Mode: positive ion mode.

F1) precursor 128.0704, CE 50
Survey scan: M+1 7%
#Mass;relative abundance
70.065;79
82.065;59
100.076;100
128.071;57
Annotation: Ion formula C6H10NO2+; adduct and structure open. tR 4.0 min.
Fragment ions: 70.065 = C4H8N+ loss of C2H2O2; 82.065 = C5H8N+ loss of CH2O2; 100.076 = C5H10NO+ loss of CO; 128.071 = precursor
Structure candidates for C6H9NO2 [M+H]+, most likely first: 5,6,7,7a-tetrahydro-3H-pyrrolo[1,2-c][1,3]oxazol-1-one, O=C1OCN2CCCC12, p=21%; something else, p=79%

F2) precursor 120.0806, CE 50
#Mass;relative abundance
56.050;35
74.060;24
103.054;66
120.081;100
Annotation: Ion formula C8H10N+; adduct and structure open. tR 4.1 min.
Fragment ions: 56.050 = C3H6N+ loss of C5H4; 103.054 = C8H7+ loss of NH3; 120.081 = precursor

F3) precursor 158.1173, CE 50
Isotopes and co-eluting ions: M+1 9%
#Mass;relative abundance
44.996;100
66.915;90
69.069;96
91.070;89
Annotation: Ion formula C8H16NO2+; adduct and structure open. tR 4.1 min.
Fragment ions: 44.996 = CHO2+; 69.069 = C5H9+ loss of C3H7NO2

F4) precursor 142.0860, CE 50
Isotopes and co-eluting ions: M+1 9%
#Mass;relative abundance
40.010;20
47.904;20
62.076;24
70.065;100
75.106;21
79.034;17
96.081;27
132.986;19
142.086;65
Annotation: Ion formula C7H12NO2+; adduct and structure open. tR 4.1 min.
Fragment ions: 70.065 = C4H8N+ loss of C3H4O2; 96.081 = C6H10N+ loss of CH2O2; 142.086 = precursor

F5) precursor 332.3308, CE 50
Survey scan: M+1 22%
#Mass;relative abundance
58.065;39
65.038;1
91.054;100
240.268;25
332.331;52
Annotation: [M]+ of C23H42N: Benzyl-dimethyl-tetradecylammonium, CCCCCCCCCCCCCC[N+](C)(C)Cc1ccccc1, or an isomer much like it. tR 4.1 min.
Fragment ions: 58.065 = C3H8N+; 91.054 = C7H7+; 240.268 = C16H34N+ loss of C7H8; 332.331 = precursor
Structure candidates for C23H42N [M]+, most likely first: Benzyl-dimethyl-tetradecylammonium, CCCCCCCCCCCCCC[N+](C)(C)Cc1ccccc1, p=97%; something else, p=3%

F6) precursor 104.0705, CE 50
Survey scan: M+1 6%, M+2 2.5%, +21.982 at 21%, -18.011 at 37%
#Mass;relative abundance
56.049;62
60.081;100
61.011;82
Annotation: C4H10NO2+; most likely C4H9NO2 as [M+H]+. No structure assigned. tR 4.1 min.
Fragment ions: 56.049 = C3H6N+ loss of CH4O2; 60.081 = C3H10N+ loss of CO2

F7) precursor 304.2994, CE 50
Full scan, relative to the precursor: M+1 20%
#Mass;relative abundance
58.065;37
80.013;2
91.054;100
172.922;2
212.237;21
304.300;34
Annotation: Ion formula C21H38N+; adduct and structure open. Class: Benzene and substituted derivatives. tR 4.1 min.
Fragment ions: 58.065 = C3H8N+; 91.054 = C7H7+; 212.237 = C14H30N+ loss of C7H8; 304.300 = precursor

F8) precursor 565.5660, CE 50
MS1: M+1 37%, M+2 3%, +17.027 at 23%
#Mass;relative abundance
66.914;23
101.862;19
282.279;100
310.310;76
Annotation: Ion formula C36H73N2O2+; adduct and structure open. tR 4.1 min.
Fragment ions: 282.279 = C18H36NO+; 310.310 = C20H40NO+
Structure candidates for C36H72N2O2 [M+H]+, most likely first: N-[2-(hexadecanoylamino)ethyl]octadecanamide, CCCCCCCCCCCCCCCCCC(=O)NCCNC(=O)CCCCCCCCCCCCCCC, p=18%; N-[4-(hexadecanoylamino)butyl]hexadecanamide, CCCCCCCCCCCCCCCC(=O)NCCCCNC(=O)CCCCCCCCCCCCCCC, p=3%; something else, p=79%

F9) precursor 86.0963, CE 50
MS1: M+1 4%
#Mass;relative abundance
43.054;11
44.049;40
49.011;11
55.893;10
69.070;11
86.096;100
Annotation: Ion formula C5H12N+; adduct and structure open. Possibly formed in the source. tR 4.1 min.
Fragment ions: 43.054 = C3H7+ loss of C2H5N; 44.049 = C2H6N+ loss of C3H6; 69.070 = C5H9+ loss of NH3; 86.096 = precursor

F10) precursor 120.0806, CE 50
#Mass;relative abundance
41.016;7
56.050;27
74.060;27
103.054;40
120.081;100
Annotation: Ion formula C8H10N+; adduct and structure open. tR 4.1 min.
Fragment ions: 56.050 = C3H6N+ loss of C5H4; 103.054 = C8H7+ loss of NH3; 120.081 = precursor

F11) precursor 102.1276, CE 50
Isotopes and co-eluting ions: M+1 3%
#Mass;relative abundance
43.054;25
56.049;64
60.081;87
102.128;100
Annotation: Ion formula C6H16N+; adduct and structure open. Class: Organonitrogen compounds. tR 4.1 min.
Fragment ions: 43.054 = C3H7+ loss of C3H9N; 60.081 = C3H10N+ loss of C3H6; 102.128 = precursor

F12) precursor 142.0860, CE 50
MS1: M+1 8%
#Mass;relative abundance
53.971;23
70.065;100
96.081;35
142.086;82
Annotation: Ion formula C7H12NO2+; adduct and structure open. tR 4.1 min.
Fragment ions: 70.065 = C4H8N+ loss of C3H4O2; 96.081 = C6H10N+ loss of CH2O2; 142.086 = precursor

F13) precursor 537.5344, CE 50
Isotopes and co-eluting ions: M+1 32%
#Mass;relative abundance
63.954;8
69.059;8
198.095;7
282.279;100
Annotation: Ion formula C34H69N2O2+; adduct and structure open. Class: Fatty Acyls. tR 4.2 min.
Fragment ions: 282.279 = C18H36NO+
Structure candidates for C34H68N2O2 [M+H]+, most likely first: N-[2-(hexadecanoylamino)ethyl]hexadecanamide, CCCCCCCCCCCCCCCC(=O)NCCNC(=O)CCCCCCCCCCCCCCC, p=34%; CCCCCCCCCCC(=O)N(CCC(C)C)CCN(CCC(C)C)C(=O)CCCCCCCCCC, p=4%; something else, p=62%

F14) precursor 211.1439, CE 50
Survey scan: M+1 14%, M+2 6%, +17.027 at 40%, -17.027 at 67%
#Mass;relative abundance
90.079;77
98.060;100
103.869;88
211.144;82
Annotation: Ion formula C11H19N2O2+; adduct and structure open. tR 4.2 min.
Fragment ions: 98.060 = C5H8NO+; 211.144 = precursor

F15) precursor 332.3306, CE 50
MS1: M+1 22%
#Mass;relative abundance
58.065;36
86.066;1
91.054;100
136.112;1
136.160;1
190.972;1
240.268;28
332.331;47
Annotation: Ion formula C23H42N+; adduct and structure open. Class: Benzene and substituted derivatives. tR 4.2 min.
Fragment ions: 58.065 = C3H8N+; 91.054 = C7H7+; 240.268 = C16H34N+ loss of C7H8; 332.331 = precursor

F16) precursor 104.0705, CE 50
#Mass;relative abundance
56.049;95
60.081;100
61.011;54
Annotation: C4H10NO2+; most likely C4H9NO2 as [M+H]+. No structure assigned. tR 4.2 min.
Fragment ions: 56.049 = C3H6N+ loss of CH4O2; 60.081 = C3H10N+ loss of CO2

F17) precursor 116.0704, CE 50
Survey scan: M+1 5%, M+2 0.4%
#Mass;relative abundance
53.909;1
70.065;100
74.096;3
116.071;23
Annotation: Ion formula C5H10NO2+; adduct and structure open. Class: Carboxylic acids and derivatives. tR 4.2 min.
Fragment ions: 70.065 = C4H8N+ loss of CH2O2; 116.071 = precursor
Structure candidates for C5H9NO2 [M+H]+, most likely first: Proline, O=C(O)C1CCCN1, p=26%; something else, p=74%

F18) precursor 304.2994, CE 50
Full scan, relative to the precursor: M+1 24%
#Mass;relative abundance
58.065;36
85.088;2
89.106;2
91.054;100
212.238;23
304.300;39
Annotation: Ion formula C21H38N+; adduct and structure open. Class: Benzene and substituted derivatives. tR 4.2 min.
Fragment ions: 58.065 = C3H8N+; 91.054 = C7H7+; 212.238 = C14H30N+ loss of C7H8; 304.300 = precursor

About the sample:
Instrument: Thermo Orbitrap Exploris 240
Run type: blank
Run details: material: Bacterial cells
Project: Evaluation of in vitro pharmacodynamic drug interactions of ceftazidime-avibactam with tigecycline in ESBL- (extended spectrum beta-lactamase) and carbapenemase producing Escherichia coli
